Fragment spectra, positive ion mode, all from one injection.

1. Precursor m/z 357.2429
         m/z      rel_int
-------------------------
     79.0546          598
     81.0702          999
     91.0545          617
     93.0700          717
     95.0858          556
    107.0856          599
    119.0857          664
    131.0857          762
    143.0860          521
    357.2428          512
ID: Composition C23H33O3+; not identified further. Estimated probability 1.00. RT = 642 s.
Peak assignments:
79.0546 C6H7+
81.0702 C6H9+
91.0545 C7H7+
93.0700 C7H9+
95.0858 C7H11+
107.0856 C8H11+
119.0857 C9H11+
131.0857 C10H11+
143.0860 C11H11+
357.2428 C23H33O3+ (precursor)

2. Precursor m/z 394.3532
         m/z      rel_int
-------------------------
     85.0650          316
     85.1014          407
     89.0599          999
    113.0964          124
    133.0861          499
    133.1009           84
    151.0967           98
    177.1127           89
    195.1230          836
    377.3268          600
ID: C21H48NO5+; most likely C21H44O5 as [M+NH4]+. No structure assigned. Class: Organooxygen compounds. Estimated probability 0.94. RT = 643 s.
Structure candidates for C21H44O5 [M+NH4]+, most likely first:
2-[2-[2-(2-tridecoxyethoxy)ethoxy]ethoxy]ethanol, CCCCCCCCCCCCCOCCOCCOCCOCCO (39%)
2-[2-[2-[2-(11-methyldodecoxy)ethoxy]ethoxy]ethoxy]ethanol, CC(C)CCCCCCCCCCOCCOCCOCCOCCO (11%)
CCCCCCCCCC(C)CCOCCOCCOCCOCCO (in silico) (3%)
not listed (47%)
Peak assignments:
85.0650 C5H9O+
85.1014 C6H13+
113.0964 C7H13O+
151.0967 C6H15O4+
195.1230 C8H19O5+ (loss of C13H29N)
377.3268 C21H45O5+ (loss of NH3)

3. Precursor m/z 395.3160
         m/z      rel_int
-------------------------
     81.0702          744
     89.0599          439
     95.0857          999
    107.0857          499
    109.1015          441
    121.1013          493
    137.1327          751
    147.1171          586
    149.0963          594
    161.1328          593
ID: C24H43O4+; most likely C24H42O4 as [M+H]+. No structure assigned. Estimated probability 0.83. RT = 644 s.
Peak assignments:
81.0702 C6H9+
95.0857 C7H11+
107.0857 C8H11+
109.1015 C8H13+
137.1327 C10H17+
147.1171 C11H15+
149.0963 C10H13O+
161.1328 C12H17+

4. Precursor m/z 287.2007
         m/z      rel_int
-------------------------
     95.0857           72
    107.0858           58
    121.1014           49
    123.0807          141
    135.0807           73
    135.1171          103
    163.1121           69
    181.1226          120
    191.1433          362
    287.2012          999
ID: Composition C19H27O2+; not identified further. Estimated probability 1.00. RT = 645 s.
Peak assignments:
95.0857 C7H11+ (loss of C12H16O2)
107.0858 C8H11+ (loss of C11H16O2)
123.0807 C8H11O+ (loss of C11H16O)
135.0807 C9H11O+ (loss of C10H16O)
135.1171 C10H15+ (loss of C9H12O2)
163.1121 C11H15O+ (loss of C8H12O)
181.1226 C11H17O2+ (loss of C8H10)
191.1433 C13H19O+ (loss of C6H8O)
287.2012 C19H27O2+ (precursor)

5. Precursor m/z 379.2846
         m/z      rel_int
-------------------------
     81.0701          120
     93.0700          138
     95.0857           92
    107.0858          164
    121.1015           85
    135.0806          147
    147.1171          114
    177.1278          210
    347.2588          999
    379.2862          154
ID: Composition C23H39O4+; not identified further. Estimated probability 0.99. RT = 645 s.
Peak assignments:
81.0701 C6H9+
93.0700 C7H9+
95.0857 C7H11+
107.0858 C8H11+
135.0806 C9H11O+
147.1171 C11H15+
177.1278 C12H17O+
347.2588 C22H35O3+ (loss of CH4O)
379.2862 C23H39O4+ (precursor)

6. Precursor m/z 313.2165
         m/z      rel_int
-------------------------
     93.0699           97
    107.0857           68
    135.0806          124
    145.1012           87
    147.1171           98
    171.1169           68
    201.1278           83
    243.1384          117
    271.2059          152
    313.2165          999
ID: Composition C21H29O2+; not identified further. Estimated probability 1.00. RT = 648 s.
Peak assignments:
93.0699 C7H9+
107.0857 C8H11+
135.0806 C9H11O+ (loss of C12H18O)
147.1171 C11H15+ (loss of C10H14O2)
171.1169 C13H15+ (loss of C8H14O2)
201.1278 C14H17O+ (loss of C7H12O)
243.1384 C16H19O2+ (loss of C5H10)
271.2059 C19H27O+ (loss of C2H2O)
313.2165 C21H29O2+ (precursor)

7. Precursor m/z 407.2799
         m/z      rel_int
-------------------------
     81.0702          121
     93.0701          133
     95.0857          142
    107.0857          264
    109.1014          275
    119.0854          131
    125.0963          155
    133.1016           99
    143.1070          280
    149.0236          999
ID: Composition C24H39O5+; not identified further. Estimated probability 0.94. RT = 649 s.
Peak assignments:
81.0702 C6H9+
93.0701 C7H9+
95.0857 C7H11+
107.0857 C8H11+
109.1014 C8H13+
119.0854 C9H11+
125.0963 C8H13O+
143.1070 C8H15O2+
149.0236 C8H5O3+

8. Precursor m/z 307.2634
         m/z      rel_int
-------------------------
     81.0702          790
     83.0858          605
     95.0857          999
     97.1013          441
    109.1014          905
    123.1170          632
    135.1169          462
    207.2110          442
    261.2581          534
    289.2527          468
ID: C20H35O2+; most likely C20H34O2 as [M+H]+. No structure assigned. Estimated probability 0.79. RT = 649 s.
Peak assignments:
81.0702 C6H9+
83.0858 C6H11+
95.0857 C7H11+
97.1013 C7H13+
109.1014 C8H13+ (loss of C12H22O2)
123.1170 C9H15+ (loss of C11H20O2)
135.1169 C10H15+ (loss of C10H20O2)
207.2110 C15H27+ (loss of C5H8O2)
261.2581 C19H33+ (loss of CH2O2)
289.2527 C20H33O+ (loss of H2O)

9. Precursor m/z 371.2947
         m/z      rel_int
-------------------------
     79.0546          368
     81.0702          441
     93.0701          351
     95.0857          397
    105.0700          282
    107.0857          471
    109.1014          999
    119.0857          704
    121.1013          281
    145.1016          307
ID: Composition C25H39O2+; not identified further. Estimated probability 1.00. RT = 650 s.
Peak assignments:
79.0546 C6H7+
81.0702 C6H9+
93.0701 C7H9+
95.0857 C7H11+
105.0700 C8H9+
107.0857 C8H11+
109.1014 C8H13+
119.0857 C9H11+

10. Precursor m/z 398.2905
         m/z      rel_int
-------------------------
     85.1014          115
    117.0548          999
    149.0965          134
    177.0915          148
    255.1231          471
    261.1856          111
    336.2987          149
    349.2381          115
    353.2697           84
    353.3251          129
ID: C22H40NO5+; most likely C22H36O5 as [M+NH4]+. No structure assigned. Estimated probability 0.91. RT = 651 s.
Peak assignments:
85.1014 C6H13+
117.0548 C5H9O3+
149.0965 C10H13O+
177.0915 C11H13O2+
255.1231 C13H19O5+ (loss of C9H21N)
349.2381 C21H33O4+ (loss of CH7NO)
353.2697 C21H37O4+ (loss of CH3NO)

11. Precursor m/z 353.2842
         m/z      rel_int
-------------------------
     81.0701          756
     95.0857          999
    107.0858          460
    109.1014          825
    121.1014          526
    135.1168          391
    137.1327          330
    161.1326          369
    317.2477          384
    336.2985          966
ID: Composition C25H37O+; not identified further. This ion alone may not settle the call. Estimated probability 0.96. RT = 651 s.
Peak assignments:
81.0701 C6H9+
95.0857 C7H11+
107.0858 C8H11+
109.1014 C8H13+
135.1168 C10H15+
137.1327 C10H17+
161.1326 C12H17+ (loss of C13H20O)

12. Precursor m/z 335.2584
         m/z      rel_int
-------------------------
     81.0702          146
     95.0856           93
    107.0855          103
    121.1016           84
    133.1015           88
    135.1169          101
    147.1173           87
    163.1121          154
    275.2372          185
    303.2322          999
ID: Composition C21H35O3+; not identified further. Estimated probability 1.00. RT = 652 s.
Peak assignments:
81.0702 C6H9+
95.0856 C7H11+
107.0855 C8H11+
135.1169 C10H15+
147.1173 C11H15+ (loss of C10H20O3)
163.1121 C11H15O+ (loss of C10H20O2)
275.2372 C19H31O+ (loss of C2H4O2)
303.2322 C20H31O2+ (loss of CH4O)

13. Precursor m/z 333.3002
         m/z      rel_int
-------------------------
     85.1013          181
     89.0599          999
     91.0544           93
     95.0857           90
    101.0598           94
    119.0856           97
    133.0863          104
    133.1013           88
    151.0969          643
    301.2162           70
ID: C19H41O4+; most likely C19H40O4 as [M+H]+. No structure assigned. Class: Organooxygen compounds. Estimated probability 0.96. RT = 655 s.
Structure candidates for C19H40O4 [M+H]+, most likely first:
2-[2-(2-tridecoxyethoxy)ethoxy]ethanol, CCCCCCCCCCCCCOCCOCCOCCO (51%)
not listed (49%)
Peak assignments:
85.1013 C6H13+
91.0544 C7H7+
95.0857 C7H11+
101.0598 C5H9O2+
119.0856 C9H11+
151.0969 C6H15O4+ (loss of C13H26)

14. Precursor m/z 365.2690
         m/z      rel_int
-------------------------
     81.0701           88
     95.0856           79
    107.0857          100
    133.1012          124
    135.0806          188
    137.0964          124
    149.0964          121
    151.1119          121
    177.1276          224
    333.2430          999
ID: Composition C22H37O4+; not identified further. Estimated probability 1.00. RT = 658 s.
Peak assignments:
81.0701 C6H9+
95.0856 C7H11+
107.0857 C8H11+
135.0806 C9H11O+
137.0964 C9H13O+
149.0964 C10H13O+
151.1119 C10H15O+
177.1276 C12H17O+ (loss of C10H20O3)
333.2430 C21H33O3+ (loss of CH4O)

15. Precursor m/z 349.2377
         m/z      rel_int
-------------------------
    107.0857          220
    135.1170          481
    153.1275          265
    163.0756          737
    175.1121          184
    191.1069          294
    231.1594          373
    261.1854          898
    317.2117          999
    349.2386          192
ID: C21H33O4+; most likely C21H32O4 as [M+H]+. No structure assigned. Estimated probability 0.90. RT = 661 s.
Peak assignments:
107.0857 C8H11+
135.1170 C10H15+
153.1275 C10H17O+ (loss of C11H16O3)
163.0756 C10H11O2+ (loss of C11H22O2)
175.1121 C12H15O+ (loss of C9H18O3)
191.1069 C12H15O2+ (loss of C9H18O2)
231.1594 C12H23O4+ (loss of C9H10)
261.1854 C17H25O2+ (loss of C4H8O2)
317.2117 C20H29O3+ (loss of CH4O)
349.2386 C21H33O4+ (precursor)

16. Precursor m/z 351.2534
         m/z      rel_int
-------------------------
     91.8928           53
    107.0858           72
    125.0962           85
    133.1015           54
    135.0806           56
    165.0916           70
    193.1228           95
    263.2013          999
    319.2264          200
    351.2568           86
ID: C21H35O4+; most likely C21H34O4 as [M+H]+. No structure assigned. Estimated probability 0.86. RT = 666 s.
Peak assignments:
107.0858 C8H11+
125.0962 C8H13O+
135.0806 C9H11O+
165.0916 C10H13O2+ (loss of C11H22O2)
193.1228 C12H17O2+ (loss of C9H18O2)
263.2013 C17H27O2+ (loss of C4H8O2)
319.2264 C20H31O3+ (loss of CH4O)
351.2568 C21H35O4+ (precursor)

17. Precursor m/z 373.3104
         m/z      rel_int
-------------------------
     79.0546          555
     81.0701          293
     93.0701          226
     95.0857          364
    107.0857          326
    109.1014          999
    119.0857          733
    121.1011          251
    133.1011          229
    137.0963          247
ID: Composition C25H41O2+; not identified further. Estimated probability 1.00. RT = 667 s.
Peak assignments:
79.0546 C6H7+
81.0701 C6H9+
93.0701 C7H9+
95.0857 C7H11+
107.0857 C8H11+
109.1014 C8H13+
119.0857 C9H11+
137.0963 C9H13O+

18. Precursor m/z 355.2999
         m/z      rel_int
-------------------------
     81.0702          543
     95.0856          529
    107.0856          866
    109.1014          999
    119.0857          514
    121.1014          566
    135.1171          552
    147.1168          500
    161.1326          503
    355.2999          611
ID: Composition C25H39O+; not identified further. Estimated probability 0.99. RT = 670 s.
Peak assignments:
81.0702 C6H9+
95.0856 C7H11+
107.0856 C8H11+
109.1014 C8H13+
119.0857 C9H11+
135.1171 C10H15+
147.1168 C11H15+
161.1326 C12H17+ (loss of C13H22O)
355.2999 C25H39O+ (precursor)

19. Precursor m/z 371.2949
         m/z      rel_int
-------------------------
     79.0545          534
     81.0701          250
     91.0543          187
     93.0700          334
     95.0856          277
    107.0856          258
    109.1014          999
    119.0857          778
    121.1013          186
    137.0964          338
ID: Composition C25H39O2+; not identified further. Estimated probability 1.00. RT = 694 s.
Peak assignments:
79.0545 C6H7+
81.0701 C6H9+
91.0543 C7H7+
93.0700 C7H9+
95.0856 C7H11+
107.0856 C8H11+
109.1014 C8H13+
119.0857 C9H11+
137.0964 C9H13O+

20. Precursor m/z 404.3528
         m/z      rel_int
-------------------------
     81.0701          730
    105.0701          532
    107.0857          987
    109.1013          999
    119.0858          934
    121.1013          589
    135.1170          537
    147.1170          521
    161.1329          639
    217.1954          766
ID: Composition C26H46NO2+; not identified further. Estimated probability 0.99. RT = 701 s.
Peak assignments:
81.0701 C6H9+
105.0701 C8H9+
107.0857 C8H11+
109.1013 C8H13+
119.0858 C9H11+
135.1170 C10H15+
147.1170 C11H15+
161.1329 C12H17+
217.1954 C16H25+ (loss of C10H21NO2)

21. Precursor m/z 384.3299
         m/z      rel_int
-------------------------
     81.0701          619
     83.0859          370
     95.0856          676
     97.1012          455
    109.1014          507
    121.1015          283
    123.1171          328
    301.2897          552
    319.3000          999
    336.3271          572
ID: C23H46NOS+; most likely C23H45NOS as [M+H]+. No structure assigned. Estimated probability 0.85. RT = 703 s.
Peak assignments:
81.0701 C6H9+
83.0859 C6H11+
95.0856 C7H11+
97.1012 C7H13+
109.1014 C8H13+
123.1171 C9H15+
301.2897 C22H37+ (loss of CH9NOS)
319.3000 C22H39O+ (loss of CH7NS)
336.3271 C22H42NO+ (loss of CH4S)

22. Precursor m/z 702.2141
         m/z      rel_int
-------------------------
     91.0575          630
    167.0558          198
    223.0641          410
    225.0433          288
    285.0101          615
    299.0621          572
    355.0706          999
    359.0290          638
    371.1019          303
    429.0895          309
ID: No confident match or formula. RT = 710 s

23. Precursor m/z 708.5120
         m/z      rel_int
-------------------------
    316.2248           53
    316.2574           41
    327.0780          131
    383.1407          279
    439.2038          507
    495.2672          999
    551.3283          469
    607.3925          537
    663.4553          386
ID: Not annotated. RT = 726 s

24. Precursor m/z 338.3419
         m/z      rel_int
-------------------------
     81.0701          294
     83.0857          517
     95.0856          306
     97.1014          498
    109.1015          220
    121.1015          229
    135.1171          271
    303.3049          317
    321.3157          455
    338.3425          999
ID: [M+H]+ of FA 22:1 amide, C22H43NO; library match, given at the level the spectrum supports. Belongs to fatty acid amide. RT = 730 s.
Peak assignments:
81.0701 C6H9+
83.0857 C6H11+
95.0856 C7H11+
97.1014 C7H13+
109.1015 C8H13+
135.1171 C10H15+
303.3049 C22H39+ (loss of H2O + NH3)
321.3157 C22H41O+ (loss of NH3)
338.3425 C22H44NO+ (precursor)

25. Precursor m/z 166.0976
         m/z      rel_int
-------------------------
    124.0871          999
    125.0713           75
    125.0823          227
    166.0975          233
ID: C8H12N3O+; most likely C8H11N3O as [M+H]+. No structure assigned. Class: Organonitrogen compounds. Estimated probability 1.00. RT = 732 s.
Structure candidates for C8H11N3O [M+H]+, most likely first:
N-(2,5-dimethylpyrimidin-4-yl)acetamide, CC(=O)Nc1nc(C)ncc1C (in silico) (8%)
N-(2,6-dimethylpyrimidin-4-yl)acetamide, CC(=O)Nc1cc(C)nc(C)n1 (in silico) (6%)
N-(4,6-dimethylpyrimidin-2-yl)acetamide, CC(=O)Nc1nc(C)cc(C)n1 (6%)
not listed (80%)
Peak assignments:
124.0871 C6H10N3+ (loss of C2H2O)
125.0713 C6H9N2O+ (loss of C2H3N)
166.0975 C8H12N3O+ (precursor)

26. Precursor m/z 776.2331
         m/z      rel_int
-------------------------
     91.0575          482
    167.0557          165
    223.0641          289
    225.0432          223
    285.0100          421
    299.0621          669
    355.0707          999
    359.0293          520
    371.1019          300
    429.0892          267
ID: No annotation. RT = 750 s

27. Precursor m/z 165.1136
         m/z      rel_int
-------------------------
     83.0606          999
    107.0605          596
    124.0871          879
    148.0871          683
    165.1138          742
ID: Composition C8H13N4+; not identified further. Estimated probability 1.00. RT = 779 s.
Peak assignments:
83.0606 C4H7N2+ (loss of C4H6N2)
107.0605 C6H7N2+ (loss of C2H6N2)
124.0871 C6H10N3+ (loss of C2H3N)
148.0871 C8H10N3+ (loss of NH3)
165.1138 C8H13N4+ (precursor)

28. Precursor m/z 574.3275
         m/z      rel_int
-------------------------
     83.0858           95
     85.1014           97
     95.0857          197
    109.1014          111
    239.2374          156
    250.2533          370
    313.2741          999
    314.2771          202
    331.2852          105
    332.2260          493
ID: Composition C25H52NO11S+; not identified further. Class: Glycerolipids. Estimated probability 0.99. RT = 781 s.
Peak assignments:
83.0858 C6H11+
85.1014 C6H13+
95.0857 C7H11+
109.1014 C8H13+
239.2374 C16H31O+
250.2533 C17H32N+
313.2741 C19H37O3+
331.2852 C19H39O4+
332.2260 C17H34NO3S+

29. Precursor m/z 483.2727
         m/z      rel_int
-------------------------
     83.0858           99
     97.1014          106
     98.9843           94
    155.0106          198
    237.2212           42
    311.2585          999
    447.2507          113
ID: C22H44O9P+; most likely C22H43O9P as [M+H]+. No structure assigned. Class: Glycerophospholipids. Estimated probability 0.99. RT = 782 s.
Peak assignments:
83.0858 C6H11+
97.1014 C7H13+
98.9843 H4O4P+
155.0106 C3H8O5P+
237.2212 C16H29O+
311.2585 C19H35O3+ (loss of C3H9O6P)
447.2507 C22H40O7P+ (loss of 2 H2O)

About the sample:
Source given for the study: Ocean Environmental Samples
MS platform: Q Exactive
Sample: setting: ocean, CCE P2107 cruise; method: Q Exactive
Study: 220420 CCEP2107JA EnvMetabOrbi
Repository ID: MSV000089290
